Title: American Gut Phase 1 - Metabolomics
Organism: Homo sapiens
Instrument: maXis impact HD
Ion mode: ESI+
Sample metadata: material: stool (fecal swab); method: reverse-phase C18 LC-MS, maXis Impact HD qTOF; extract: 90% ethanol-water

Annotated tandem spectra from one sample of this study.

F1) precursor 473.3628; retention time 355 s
Intense [above 30% of base peak] at m/z 473.363 [C30H49O4+ precursor].
Moderate [10-30%] at m/z 135.116 [C10H15+]; 147.116 [C11H15+]; 437.339 [C30H45O2+ loss of 2 H2O]; 455.351 [C30H47O3+ loss of H2O].
Faint [below 10%] at m/z 95.084; 109.102; 119.086 [C9H11+]; 121.101 [C9H13+]; 123.080 [C8H11O+]; 123.116 [C9H15+]; 133.101; 136.120; 137.131 [C10H17+]; 149.097 [C10H13O+]; 161.134; 163.148 [C12H19+]; 171.115; 173.130; 175.148 [C13H19+]; 177.166; 187.152; 215.182; 357.242 [C23H33O3+]; 369.277 [C25H37O2+]; 399.290 [C26H39O3+ loss of C4H10O]; 425.337; 471.326.
Best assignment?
The ion is C30H49O4+. Estimated probability 0.99.

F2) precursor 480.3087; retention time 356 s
Intense [above 30% of base peak] at m/z 339.289 [C21H39O3+]; 480.312 [C23H47NO7P+ precursor].
Moderate [10-30%] at m/z 308.295 [C20H38NO+]; 340.295; 419.250; 462.299 [C23H45NO6P+ loss of H2O].
Faint [below 10%] at m/z 216.060; 341.294; 463.302.
Identity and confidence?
Level 3: LPE 18:1 | C23H46NO7P | [M+H]+. The chain is known only by its carbons and double bonds.

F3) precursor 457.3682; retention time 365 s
Intense [above 30% of base peak] at m/z 439.357 [C30H47O2+ loss of H2O]; 457.366 [C30H49O3+ precursor].
Moderate [10-30%] at m/z 121.102 [C9H13+]; 123.117 [C9H15+]; 133.100; 371.294 [C25H39O2+ loss of C5H10O]; 440.361.
Faint [below 10%] at m/z 93.070 [C7H9+]; 117.070 [C9H9+]; 119.084; 135.114; 137.134; 149.096 [C10H13O+]; 149.132 [C11H17+]; 159.118 [C12H15+]; 161.130; 163.147 [C12H19+]; 187.146; 189.166; 203.181; 241.195 [C18H25+]; 243.216; 263.202 [C17H27O2+]; 267.210 [C20H27+]; 277.217 [C18H29O2+]; 315.233; 389.307; 397.172.
Annotation?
The ion is C30H49O3+. Estimated probability 1.00.
Possible structures for C30H48O3 [M+H]+ (probability): Masticadienolic acid, CC(=CCCC(C)C1CCC2(C)C3=CCC4C(C)(C)C(O)CCC4(C)C3CCC12C)C(=O)O, p=0.09 | Isomangiferolic acid, CC(=CCCC(C)C1CCC2(C)C3CCC4C(C)(C)C(O)CCC45CC35CCC12C)C(=O)O, p=0.05 | Ganoderique acid Z, CC(=CCCC(C)C1CCC2(C)C3=C(CCC12C)C1(C)CCC(O)C(C)(C)C1CC3)C(=O)O, p=0.04 | 3-Hydroxylanost-9(11),24-dien-26-oic acid, CC(=CCCC(C)C1CCC2(C)C3CCC4C(C)(CCC(O)C4(C)C)C3=CCC12C)C(=O)O, p=0.04 | none of these, p=0.78

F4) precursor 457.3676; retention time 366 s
Intense [above 30% of base peak] at m/z 439.356 [C30H47O2+ loss of H2O]; 457.369 [C30H49O3+ precursor].
Moderate [10-30%] at m/z 95.086; 121.101 [C9H13+]; 123.117 [C9H15+]; 149.131 [C11H17+]; 371.293 [C25H39O2+ loss of C5H10O]; 440.363 [C30H48O2+•].
Faint [below 10%] at m/z 81.070 [C6H9+]; 109.102; 133.102; 135.119; 145.100; 161.133 [C12H17+]; 163.149; 177.165; 181.120; 187.143; 189.167; 203.177; 215.183; 217.196; 231.208; 315.229 [C21H31O2+]; 372.296; 383.287; 421.356; 441.284.
Best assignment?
The ion is C30H49O3+. Likely class: Prenol lipids. Estimated probability 1.00.

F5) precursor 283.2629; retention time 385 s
Intense [above 30% of base peak] at m/z 83.085 [C6H11+]; 85.100 [C6H13+]; 135.116 [C10H15+]; 139.111 [C9H15O+]; 153.126 [C10H17O+]; 167.143 [C11H19O+]; 247.242 [C18H31+ loss of 2 H2O]; 265.252 [C18H33O+ loss of H2O].
Moderate [10-30%] at m/z 81.070 [C6H9+]; 95.086 [C7H11+]; 97.101 [C7H13+]; 107.085 [C8H11+]; 109.101 [C8H13+]; 111.080 [C7H11O+]; 111.118; 121.101 [C9H13+]; 125.096 [C8H13O+]; 129.091 [C7H13O2+]; 143.107 [C8H15O2+]; 149.132 [C11H17+]; 163.148; 171.138 [C10H19O2+]; 177.163; 181.158 [C12H21O+]; 209.190 [C14H25O+ loss of C4H10O]; 248.246; 266.256; 283.263 [C18H35O2+ precursor].
Identity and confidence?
The ion is C18H35O2+. Estimated probability 1.00.

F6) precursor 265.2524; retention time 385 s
Intense [above 30% of base peak] at m/z 247.241 [C18H31+ loss of H2O]; 265.251 [C18H33O+ precursor].
Moderate [10-30%] at m/z 81.069 [C6H9+]; 97.104; 107.084; 109.100; 111.114; 121.100 [C9H13+]; 135.117 [C10H15+]; 149.132 [C11H17+]; 248.250.
Faint [below 10%] at m/z 83.051; 83.086 [C6H11+]; 95.084; 97.068; 98.100; 109.061; 111.080 [C7H11O+]; 136.121; 137.132 [C10H17+]; 140.114; 141.125; 143.143 [C9H19O+]; 155.142; 177.163 [C13H21+ loss of C5H12O]; 191.178 [C14H23+ loss of C4H10O]; 195.176; 241.054.
Identity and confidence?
The ion is C18H33O+. Estimated probability 1.00.

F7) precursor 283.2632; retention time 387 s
Intense [above 30% of base peak] at m/z 83.086 [C6H11+]; 85.101 [C6H13+]; 125.096 [C8H13O+]; 135.116 [C10H15+]; 149.133 [C11H17+]; 153.128 [C10H17O+]; 163.148; 247.242 [C18H31+ loss of 2 H2O]; 265.252 [C18H33O+ loss of H2O].
Moderate [10-30%] at m/z 81.069 [C6H9+]; 95.085 [C7H11+]; 97.066; 97.101 [C7H13+]; 107.085 [C8H11+]; 111.080 [C7H11O+]; 111.116 [C8H15+]; 121.101 [C9H13+]; 123.117 [C9H15+]; 139.111 [C9H15O+]; 143.107 [C8H15O2+]; 167.143 [C11H19O+]; 177.164; 181.157 [C12H21O+]; 185.154 [C11H21O2+ loss of C7H14]; 195.175; 248.245; 266.256; 283.263 [C18H35O2+ precursor].
What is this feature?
The ion is C18H35O2+. Estimated probability 1.00.

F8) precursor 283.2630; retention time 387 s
Intense [above 30% of base peak] at m/z 97.101 [C7H13+]; 135.117 [C10H15+]; 139.111 [C9H15O+]; 149.132 [C11H17+]; 153.128 [C10H17O+]; 247.241 [C18H31+ loss of 2 H2O]; 265.253 [C18H33O+ loss of H2O].
Moderate [10-30%] at m/z 81.069 [C6H9+]; 83.085 [C6H11+]; 85.101 [C6H13+]; 95.086 [C7H11+]; 109.101 [C8H13+]; 111.081 [C7H11O+]; 111.116 [C8H15+]; 121.101 [C9H13+]; 125.096 [C8H13O+]; 129.091 [C7H13O2+]; 143.107 [C8H15O2+]; 157.123 [C9H17O2+]; 163.148; 167.143 [C11H19O+]; 177.164; 181.159 [C12H21O+]; 191.177; 195.175 [C13H23O+ loss of C5H12O]; 248.246; 266.257; 283.261 [C18H35O2+ precursor].
Annotation?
The ion is C18H35O2+. Estimated probability 1.00.

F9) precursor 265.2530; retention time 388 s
Intense [above 30% of base peak] at m/z 247.242 [C18H31+ loss of H2O]; 265.252 [C18H33O+ precursor].
Moderate [10-30%] at m/z 83.085 [C6H11+]; 95.087; 97.063; 97.102 [C7H13+]; 109.101 [C8H13+]; 121.103; 125.131; 135.116 [C10H15+]; 137.131 [C10H17+].
Faint [below 10%] at m/z 79.053; 81.069 [C6H9+]; 85.101 [C6H13+]; 107.082; 111.116 [C8H15+]; 112.121; 122.106; 123.117 [C9H15+]; 125.094; 127.111 [C8H15O+]; 139.115; 149.132 [C11H17+]; 163.151; 178.162; 181.167; 191.181; 248.253.
Annotation?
The ion is C18H33O+. Likely class: Fatty Acyls. Estimated probability 1.00.

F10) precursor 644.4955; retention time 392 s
Intense [above 30% of base peak] at m/z 644.493 [C32H70NO11+ precursor].
Moderate [10-30%] at m/z 89.060 [C4H9O2+]; 133.085; 627.470 [C32H67O11+ loss of NH3].
Faint [below 10%] at m/z 85.100 [C6H13+]; 99.116 [C7H15+]; 117.092; 132.091; 155.104; 175.145; 177.110; 199.132 [C11H19O3+]; 227.203; 241.203; 257.246 [C16H33O2+]; 283.250; 301.274 [C18H37O3+]; 303.264; 345.235; 459.270; 520.298; 567.446 [C30H63O9+ loss of C2H7NO2]; 592.373; 593.378; 628.476; 629.463; 641.341; 642.354.
Best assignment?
Ion C32H70NO11+, likely [M+NH4]+ of C32H66O11; structure open. Likely class: Organooxygen compounds. Estimated probability 0.91.
Possible structures for C32H66O11 [M+NH4]+ (probability): CCCCCCCCCCCCOCCOCCOCCOCCOCCOCCOCCOCCOCCOCCO, p=0.51 | none of these, p=0.49

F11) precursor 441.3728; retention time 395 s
Intense [above 30% of base peak] at m/z 221.189 [C15H25O+]; 423.359 [C30H47O+ loss of H2O]; 441.372 [C30H49O2+ precursor].
Moderate [10-30%] at m/z 95.085 [C7H11+]; 121.100 [C9H13+]; 123.118 [C9H15+]; 133.099; 135.117 [C10H15+]; 145.101 [C11H13+]; 147.117 [C11H15+]; 149.131 [C11H17+]; 161.133 [C12H17+]; 163.148 [C12H19+]; 173.132 [C13H17+]; 175.149 [C13H19+]; 177.163 [C13H21+]; 189.165; 191.179 [C14H23+]; 203.180 [C15H23+]; 204.184; 207.175 [C14H23O+]; 215.178 [C16H23+]; 217.196; 219.175 [C15H23O+]; 229.196 [C17H25+]; 233.194; 247.206 [C17H27O+]; 439.267.
What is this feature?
The ion is C30H49O2+. Likely class: Prenol lipids. Estimated probability 1.00.

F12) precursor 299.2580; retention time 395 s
Intense [above 30% of base peak] at m/z 141.127 [C9H17O+]; 299.258 [C18H35O3+ precursor].
Moderate [10-30%] at m/z 95.086 [C7H11+]; 97.101 [C7H13+]; 123.117 [C9H15+]; 245.228; 253.253 [C17H33O+ loss of CH2O2]; 263.236 [C18H31O+ loss of 2 H2O]; 281.247 [C18H33O2+ loss of H2O].
Faint [below 10%] at m/z 81.070 [C6H9+]; 83.086 [C6H11+]; 107.085 [C8H11+]; 109.102 [C8H13+]; 111.116 [C8H15+]; 125.129; 133.101; 135.117 [C10H15+]; 137.134; 142.129; 147.116 [C11H15+]; 165.128; 175.147; 179.181; 181.160; 193.159; 235.239; 240.232; 282.253.
Identity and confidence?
The ion is C18H35O3+. Estimated probability 1.00.
